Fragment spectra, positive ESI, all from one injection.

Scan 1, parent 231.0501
71.050 27 C4H7O+
72.081 3
81.034 98 C5H5O+
81.070 3
85.029 100 C4H5O2+
86.060 2
87.008 54 C3H3O3+
87.044 1
91.054 1
95.086 1
97.029 65 C5H5O2+
98.060 1
99.044 65 C5H7O2+
105.018 14 C3H5O4+
105.070 2
109.029 54 C6H5O2+
117.070 1
119.086 3
127.039 73 C6H7O3+
131.086 2
133.101 2
143.085 2
145.050 6 C6H9O4+ (C3H2O3 lost)
145.101 2
147.117 2
157.101 2
161.012 1
171.081 1
171.117 3
185.133 2
189.128 2
212.237 1
213.040 12 C9H9O6+ (H2O lost)
213.094 1
213.128 4
231.049 11 C9H11O7+ precursor
-> Ion formula C9H11O7+; adduct and structure open. Confidence 0.99. Eluted at 562 s.

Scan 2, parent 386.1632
76.022 9 C2H6NS+
88.022 17 C3H6NS+
93.070 15 C7H9+
95.086 20 C7H11+
105.070 8 C8H9+
107.086 9 C8H11+
119.086 7 C9H11+
121.065 8 C8H9O+
122.027 100 C3H8NO2S+
131.086 19 C10H11+
133.101 7 C10H13+
134.027 7 C4H8NO2S+
143.086 9 C11H11+
157.102 7 C12H13+
159.081 11 C11H11O+
159.117 13 C12H15+
161.097 7 C11H13O+
171.117 9 C13H15+
173.133 12 C13H17+
183.117 22 C14H15+
187.112 10 C13H15O+
191.070 7 C11H11O3+
191.089 9 C12H15S+
199.112 7 C14H15O+
201.128 36 C14H17O+
211.112 8 C15H15O+
217.123 8 C14H17O2+
219.139 15 C14H19O2+
229.123 54 C15H17O2+
233.100 13 C14H17OS+
245.118 18 C15H17O3+
247.133 83 C15H19O3+
261.095 7 C15H17O2S+
279.105 13 C15H19O3S+
351.126 24 C18H23O5S+ (H2O + NH3 lost)
368.153 72 C18H26NO5S+ (H2O lost)
-> C18H28NO6S+; most likely C18H27NO6S as [M+H]+. No structure assigned. Confidence 0.94. Eluted at 564 s.

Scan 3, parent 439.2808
79.055 16 C6H7+
81.034 9 C5H5O+
81.070 25 C6H9+
84.045 58 C4H6NO+
91.054 11 C7H7+
93.070 18 C7H9+
95.049 24 C6H7O+
95.086 14 C7H11+
97.101 10 C7H13+
101.071 7 C4H9N2O+
105.070 13 C8H9+
107.086 17 C8H11+
109.101 14 C8H13+
119.086 14 C9H11+
121.065 8 C8H9O+
121.101 11 C9H13+
125.096 8 C8H13O+
130.050 100 C5H8NO3+
131.086 7 C10H11+
133.101 10 C10H13+
135.117 6 C10H15+
145.101 10 C11H13+
147.044 7 C9H7O2+
147.077 35 C5H11N2O3+
147.117 8 C11H15+
149.096 9 C10H13O+
159.117 7 C12H15+
163.112 9 C11H15O+
223.133 9 C13H19O3+
275.201 25 C18H27O2+
293.211 7 C18H29O3+
310.238 18 C18H32NO3+
358.238 25 C22H32NO3+ (CH7NO3 lost)
376.249 19 C22H34NO4+ (CH5NO2 lost)
421.269 9 C23H37N2O5+ (H2O lost)
439.281 60 C23H39N2O6+ precursor
-> C23H39N2O6+; most likely C23H38N2O6 as [M+H]+. No structure assigned. Confidence 0.79. Eluted at 565 s.

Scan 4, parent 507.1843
81.070 1
84.044 1
86.097 1
93.070 1
95.086 1
121.065 1
147.044 1
152.057 1
177.055 1
185.042 1
227.054 1 C8H12NaO6+
241.120 2 C14H18NaO2+
243.047 2
245.063 4 C8H14NaO7+
259.130 10 C14H20NaO3+
265.191 1
271.042 3 C9H12NaO8+
287.037 4 C9H12NaO9+
289.053 9 C9H14NaO9+
328.095 4
329.098 4
403.173 2 C20H28NaO7+
421.184 8 C20H30NaO8+ (C3H2O3 lost)
445.184 4 C22H30NaO8+ (CH2O3 lost)
447.347 1
463.195 35 C22H32NaO9+ (CO2 lost)
489.172 4 C23H30NaO10+ (H2O lost)
507.184 100 C23H32NaO11+ precursor
-> C23H32NaO11+; most likely C23H32O11 as [M+Na]+. No structure assigned. Confidence 0.91. Eluted at 566 s.

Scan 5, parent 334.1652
79.054 3 C6H7+
81.070 5 C6H9+
84.045 5 C4H6NO+
91.054 3 C7H7+
93.070 6 C7H9+
95.049 4 C6H7O+
105.070 4 C8H9+
107.086 3 C8H11+
109.029 9 C6H5O2+
109.065 3 C7H9O+
119.086 6 C9H11+
121.065 8 C8H9O+
130.065 8 C9H8N+
131.086 8 C10H11+
135.081 4 C9H11O+
145.065 3 C10H9O+
145.101 6 C11H13+
149.096 4 C10H13O+
158.109 3
159.080 6 C11H11O+
159.117 17 C12H15+
168.094 3
172.088 9 C12H12O+•
173.097 12 C12H13O+
173.133 12 C13H17+
183.117 5 C14H15+
186.104 14 C13H14O+•
187.112 43 C13H15O+
196.089 4
201.128 30 C14H17O+
211.112 8 C15H15O+
214.099 3
229.123 55 C15H17O2+
288.159 5 C17H22NO3+ (CH2O2 lost)
316.155 5 C18H22NO4+ (H2O lost)
334.165 100 C18H24NO5+ precursor
-> C18H24NO5+; most likely C18H23NO5 as [M+H]+. No structure assigned. Confidence 0.93. Eluted at 566 s.

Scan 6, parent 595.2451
91.054 7 C7H7+
93.070 10 C7H9+
95.049 5 C6H7O+
103.054 5 C8H7+
107.049 5 C7H7O+
119.049 3
121.029 6 C7H5O2+
121.065 100 C8H9O+
134.060 11 C8H8NO+
145.065 4
147.044 14 C9H7O2+
152.071 15 C8H10NO2+
164.071 11 C9H10NO2+
191.070 5 C11H11O3+
201.055 90 C12H9O3+
205.065 5 C15H9O+
207.081 7 C15H11O+
219.081 3
233.059 4
234.068 3
235.076 10 C16H11O2+
237.092 5 C16H13O2+
247.075 6 C17H11O2+
249.092 3
250.062 6
252.078 25 C16H12O3+•
263.070 14 C17H11O3+
265.086 15 C17H13O3+
267.102 44 C17H15O3+
283.097 4
291.065 20 C18H11O4+
293.081 84 C18H13O4+
364.120 7 C21H18NO5+
430.166 62 C26H24NO5+
447.347 5
458.160 85 C27H24NO6+
-> C35H35N2O7+; most likely C35H34N2O7 as [M+H]+. No structure assigned. Confidence 0.93. Eluted at 567 s.

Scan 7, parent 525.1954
84.046 1
121.066 1
147.045 1
184.075 1
227.054 1
245.064 1
277.141 4 C14H22NaO4+
289.053 2 C9H14NaO9+
305.136 2 C15H22NaO5+
421.185 1
439.194 12 C20H32NaO9+ (C3H2O3 lost)
463.191 2
481.204 36 C22H34NaO10+ (CO2 lost)
525.193 100 C23H34NaO12+ precursor
-> C23H34NaO12+; most likely C23H34O12 as [M+Na]+. No structure assigned. Confidence 0.96. Eluted at 567 s.
Candidates for C23H34O12 [M+Na]+, with the chance of each: 0.40 CCC=CCC=CCC(=O)C(CCCC(=O)O)OC1OC(COC(=O)CC(=O)O)C(O)C(O)C1O | 0.60 other

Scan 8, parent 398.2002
76.022 8 C2H6NS+
79.054 13 C6H7+
81.034 12 C5H5O+
81.070 15 C6H9+
83.086 7 C6H11+
91.054 12 C7H7+
93.070 13 C7H9+
95.049 49 C6H7O+
95.086 11 C7H11+
97.065 10 C6H9O+
99.026 17 C5H7S+
105.070 12 C8H9+
107.049 15 C7H7O+
107.086 12 C8H11+
119.086 9 C9H11+
121.028 7 C7H5O2+
121.065 10 C8H9O+
122.027 18 C3H8NO2S+
123.044 55 C7H7O2+
133.065 8 C9H9O+
147.080 9 C10H11O+
154.069 9 C8H12NS+
155.017 16 C7H7O2S+
165.128 16 C11H17O+
174.058 8 C7H12NO2S+
180.048 29 C9H10NOS+
200.074 40 C9H14NO2S+
205.159 23 C14H21O+
207.138 16 C13H19O2+
208.043 20 C10H10NO2S+
226.053 16 C10H12NO3S+
231.175 10 C16H23O+
259.169 100 C17H23O2+
277.180 35 C17H25O3+
277.216 7 C18H29O2+
380.188 11 C20H30NO4S+ (H2O lost)
-> Ion formula probably C20H32NO5S+. Confidence 0.70. Eluted at 571 s.

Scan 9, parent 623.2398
91.054 7 C7H7+
107.049 10 C7H7O+
119.049 5 C8H7O+
120.057 6
121.065 37 C8H9O+
137.060 14 C8H9O2+
145.065 11 C10H9O+
162.055 9 C9H8NO2+
175.039 5 C10H7O3+
177.055 8 C10H9O3+
201.055 21 C12H9O3+
205.065 6 C15H9O+
233.060 13 C16H9O2+
237.091 8 C16H13O2+
250.063 8
253.086 5 C16H13O3+
263.070 5 C17H11O3+
264.078 5
265.086 20 C17H13O3+
270.113 13 C16H16NO3+
278.057 6
292.073 21 C18H12O4+•
293.081 23 C18H13O4+
307.096 44 C19H15O4+
308.068 45 C18H12O5+•
323.091 17 C19H15O5+
325.107 77 C19H17O5+
335.091 8 C20H15O5+
336.062 5
351.087 100 C20H15O6+
352.119 6 C20H18NO5+
380.113 15 C21H18NO6+
460.176 9 C27H26NO6+
462.192 15 C27H28NO6+
486.154 19 C28H24NO7+
488.171 32 C28H26NO7+
-> C36H35N2O8+; most likely C36H34N2O8 as [M+H]+. No structure assigned. Confidence 0.98. Eluted at 571 s.

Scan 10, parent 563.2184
91.054 8 C7H7+
93.070 6 C7H9+
107.049 19 C7H7O+
119.049 13 C8H7O+
121.065 50 C8H9O+
134.060 7 C8H8NO+
136.076 8 C8H10NO+
138.092 10 C8H12NO+
143.049 5 C10H7O+
145.065 9 C10H9O+
147.044 48 C9H7O2+
162.055 16 C9H8NO2+
164.071 4 C9H10NO2+
171.044 20 C11H7O2+
191.086 7 C15H11+
207.081 10 C15H11O+
209.097 6 C15H13O+
219.081 27 C16H11O+
223.076 9 C15H11O2+
235.076 22 C16H11O2+
237.091 17 C16H13O2+
240.102 7 C15H14NO2+
241.110 7
247.075 49 C17H11O2+
263.070 37 C17H11O3+
265.086 100 C17H13O3+
275.070 17 C18H11O3+
283.096 5 C17H15O4+
291.065 82 C18H11O4+
320.092 20 C19H14NO4+
400.155 12 C25H22NO4+
402.171 33 C25H24NO4+
417.182 5 C25H25N2O4+
426.134 9 C26H20NO5+
428.150 17 C26H22NO5+
563.216 8 C34H31N2O6+ precursor
-> C34H31N2O6+; most likely C34H30N2O6 as [M+H]+. No structure assigned. Confidence 0.97. Eluted at 571 s.
Candidates for C34H30N2O6 [M+H]+, with the chance of each: 0.19 O=C(C=Cc1ccc2c(c1)C(C(=O)NC=Cc1ccc(O)cc1)C(c1ccc(O)cc1)O2)NCCc1ccc(O)cc1 (in silico) | 0.81 other

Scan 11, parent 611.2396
121.065 46 C8H9O+
136.076 3
138.092 21 C8H12NO+
143.049 6 C10H7O+
145.065 15 C10H9O+
147.044 11 C9H7O2+
150.068 5
162.055 3
164.071 4 C9H10NO2+
171.044 34 C11H7O2+
188.071 5 C11H10NO2+
207.081 13 C15H11O+
217.066 5 C16H9O+
233.060 7 C16H9O2+
234.068 8
235.076 24 C16H11O2+
249.091 5 C17H13O2+
250.062 3
250.191 3
261.055 6 C17H9O3+
262.063 9
263.070 13 C17H11O3+
265.086 7 C17H13O3+
267.102 5 C17H15O3+
269.081 3
277.086 72 C18H13O3+
278.058 5
289.050 3
293.081 23 C18H13O4+
295.096 80 C18H15O4+
321.076 100 C19H13O5+
430.165 12 C26H24NO5+
432.181 4 C26H26NO5+
456.146 4
458.161 10 C27H24NO6+
593.230 4 C35H33N2O7+ (H2O lost)
-> C35H35N2O8+; most likely C35H34N2O8 as [M+H]+. No structure assigned. Confidence 0.99. Eluted at 572 s.
Candidates for C35H34N2O8 [M+H]+, with the chance of each: 0.06 COc1cc(C2Oc3ccc(C=CC(=O)NCCc4ccc(O)cc4)cc3C2C(=O)NCC(O)c2ccc(O)cc2)ccc1O (in silico) | 0.05 COc1cc(C2Oc3ccc(C=CC(=O)NCC(O)c4ccc(O)cc4)cc3C2C(=O)NCCc2ccc(O)cc2)ccc1O (in silico) | 0.89 other

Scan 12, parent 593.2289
91.054 4 C7H7+
107.049 7 C7H7O+
119.049 6 C8H7O+
121.065 46 C8H9O+
138.091 15 C8H12NO+
143.049 4 C10H7O+
145.065 11 C10H9O+
147.044 18 C9H7O2+
150.068 4
161.060 7 C10H9O2+
162.055 7 C9H8NO2+
164.071 4
171.044 26 C11H7O2+
177.055 4
207.081 11 C15H11O+
217.065 4 C16H9O+
233.060 7 C16H9O2+
234.068 6
235.076 22 C16H11O2+
249.091 4 C17H13O2+
261.055 5 C17H9O3+
262.063 8
263.071 13 C17H11O3+
265.086 6 C17H13O3+
267.101 6 C17H15O3+
277.086 57 C18H13O3+
278.057 14 C17H10O4+•
293.081 18 C18H13O4+
295.096 75 C18H15O4+
321.076 100 C19H13O5+
350.103 6 C20H16NO5+
430.166 10 C26H24NO5+
432.181 9 C26H26NO5+
456.145 6 C27H22NO6+
458.161 13 C27H24NO6+
593.226 4 C35H33N2O7+ precursor
-> C35H33N2O7+; most likely C35H32N2O7 as [M+H]+. No structure assigned. Confidence 0.95. Eluted at 572 s.

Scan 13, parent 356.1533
79.055 1
81.070 1
107.086 1
109.052 3
110.060 2 C6H8NO+
122.060 3 C7H8NO+
133.053 1
134.060 6 C8H8NO+
135.068 1
136.076 5 C8H10NO+
146.060 3 C9H8NO+
148.076 2
150.055 3 C8H8NO2+
154.033 1
160.076 1
174.092 2
178.087 1
180.048 1
180.066 1
192.048 1
192.066 1
198.022 2 C8H8NO3S+
210.059 1
214.123 1
216.139 2 C14H18NO+
232.133 1
234.149 1
248.111 1
254.048 1
260.165 1
266.121 1
276.141 2
294.152 12 C16H24NO2S+ (CH2O3 lost)
320.132 3 C17H22NO3S+ (2 H2O lost)
338.142 52 C17H24NO4S+ (H2O lost)
356.153 100 C17H26NO5S+ precursor
-> Formula only (level 4): C17H25NO5S, [M+H]+. Eluted at 576 s.

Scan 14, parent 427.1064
79.055 9 C6H7+
81.034 10 C5H5O+
81.070 10 C6H9+
85.029 11 C4H5O2+
91.054 10 C7H7+
93.070 8 C7H9+
95.049 6 C6H7O+
95.086 9 C7H11+
97.029 32 C5H5O2+
105.070 27 C8H9+
109.029 7 C6H5O2+
115.054 95 C9H7+
116.062 19 C9H8+•
117.070 28 C9H9+
127.039 9 C6H7O3+
131.049 13 C9H7O+
133.065 67 C9H9O+
134.019 6
143.050 13 C10H7O+
144.057 19 C10H8O+•
145.065 17 C10H9O+
147.027 82 C9H7S+
148.034 8
149.042 10 C9H9S+
161.060 100 C10H9O2+
165.092 7 C10H13O2+
175.022 46 C10H7OS+
177.037 11 C10H9OS+
179.070 20 C10H11O3+
193.032 12 C10H9O2S+
201.037 10 C12H9OS+
219.048 9 C12H11O2S+
237.058 53 C12H13O3S+
265.053 24 C13H13O4S+
283.063 11 C13H15O5S+
427.106 11 C19H23O9S+ precursor
-> The ion is best explained as C19H23O9S+. Eluted at 577 s.

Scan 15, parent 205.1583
72.937 3
79.055 8 C6H7+
81.070 24 C6H9+
91.054 11 C7H7+
93.070 19 C7H9+
95.049 7 C6H7O+
95.086 25 C7H11+
97.065 4 C6H9O+
105.070 40 C8H9+
107.086 21 C8H11+ (C6H10O lost)
108.045 4
109.065 6 C7H9O+ (C7H12 lost)
109.101 8 C8H13+ (C6H8O lost)
113.964 16
117.070 7 C9H9+ (C5H12O lost)
119.086 13 C9H11+ (C5H10O lost)
121.065 18 C8H9O+ (C6H12 lost)
121.101 18 C9H13+ (C5H8O lost)
123.081 8 C8H11O+ (C6H10 lost)
131.086 45 C10H11+ (C4H10O lost)
131.975 9
133.101 8 C10H13+ (C4H8O lost)
135.081 3 C9H11O+ (C5H10 lost)
135.117 6 C10H15+ (C4H6O lost)
145.101 39 C11H13+ (C3H8O lost)
146.060 5
147.117 10 C11H15+ (C3H6O lost)
149.096 14 C10H13O+ (C4H8 lost)
159.117 38 C12H15+ (C2H6O lost)
161.133 10 C12H17+ (C2H4O lost)
163.112 3 C11H15O+ (C3H6 lost)
177.128 3 C12H17O+ (C2H4 lost)
177.164 8 C13H21+ (CO lost)
187.148 42 C14H19+ (H2O lost)
188.071 6
205.159 100 C14H21O+ precursor
-> Ion formula C14H21O+; adduct and structure open. Confidence 1.00. Eluted at 579 s.

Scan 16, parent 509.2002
79.055 2 C6H7+
81.034 1
81.070 3 C6H9+
85.028 1
86.097 1
91.054 2 C7H7+
93.070 2 C7H9+
97.065 1
105.070 2 C8H9+
107.086 2 C8H11+
109.101 2 C8H13+
121.064 1
121.101 1
139.112 1
145.101 1
159.080 1
173.117 2 C9H17O3+
177.055 1
180.089 1
184.074 1
185.042 1
203.051 1
227.053 2 C8H12NaO6+
230.248 2
243.136 1
245.064 4 C8H14NaO7+
261.146 2 C14H22NaO3+
271.043 2 C9H12NaO8+
289.053 26 C9H14NaO9+
405.188 3 C20H30NaO7+
423.199 8 C20H32NaO8+ (C3H2O3 lost)
447.199 9 C22H32NaO8+ (CH2O3 lost)
447.348 1
465.210 25 C22H34NaO9+ (CO2 lost)
491.189 18 C23H32NaO10+ (H2O lost)
509.199 100 C23H34NaO11+ precursor
-> C23H34NaO11+; most likely C23H34O11 as [M+Na]+. No structure assigned. Confidence 0.97. Eluted at 584 s.

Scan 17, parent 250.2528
70.065 2 C4H8N+
79.054 25 C6H7+
81.070 12 C6H9+
82.065 19 C5H8N+
83.073 2
83.086 4 C6H11+
85.011 1
86.097 1 C5H12N+
91.054 8 C7H7+
93.070 16 C7H9+
95.049 4
95.086 11 C7H11+
96.081 1 C6H10N+
97.101 2 C7H13+
105.070 1
107.086 9 C8H11+
109.101 4 C8H13+
110.097 1
112.022 1
119.086 1
121.101 10 C9H13+
123.117 1
124.112 1
130.065 3
131.086 1
135.117 5 C10H15+
140.016 1
158.027 2
172.952 1
186.022 8
191.070 1
200.983 1
204.033 2
204.102 2
233.226 1
250.253 100 C17H32N+ precursor
-> Ion formula C17H32N+; adduct and structure open. Confidence 0.99. Eluted at 588 s.

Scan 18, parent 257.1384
71.050 2
79.055 3
81.070 21 C6H9+
84.045 5
85.065 1
91.054 3
93.070 5 C7H9+
95.049 4
95.086 15 C7H11+
99.044 2
99.081 3
105.070 2
107.086 3
109.065 2
109.101 92 C8H13+
111.044 2
119.086 6 C9H11+
121.101 3
122.060 2
125.060 3
129.070 1
131.086 2
137.096 100 C9H13O+
145.101 3
147.081 2
155.107 9 C9H15O2+
157.102 1
165.091 54 C10H13O2+ (C3H8O3 lost)
166.050 5
168.066 2
183.102 4 C10H15O3+ (C3H6O2 lost)
194.045 2
201.112 3
212.056 3
239.128 7 C13H19O4+ (H2O lost)
257.138 36 C13H21O5+ precursor
-> Ion formula C13H21O5+; adduct and structure open. Confidence 0.96. Eluted at 590 s.

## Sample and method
Sample origin: Solanum lycopersicum
Mass spectrometer: Q Exactive
Study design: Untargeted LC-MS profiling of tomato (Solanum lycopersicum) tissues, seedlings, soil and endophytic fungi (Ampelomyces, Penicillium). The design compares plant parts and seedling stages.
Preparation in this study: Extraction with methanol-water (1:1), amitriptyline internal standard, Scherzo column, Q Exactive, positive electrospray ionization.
Run details: method: Scherzo column, positive ESI, Q Exactive; extract: methanol-water (1:1); material: Skin
Study: Tomato Endophyte Positive Mode
Keywords: Tomato, Endophyte
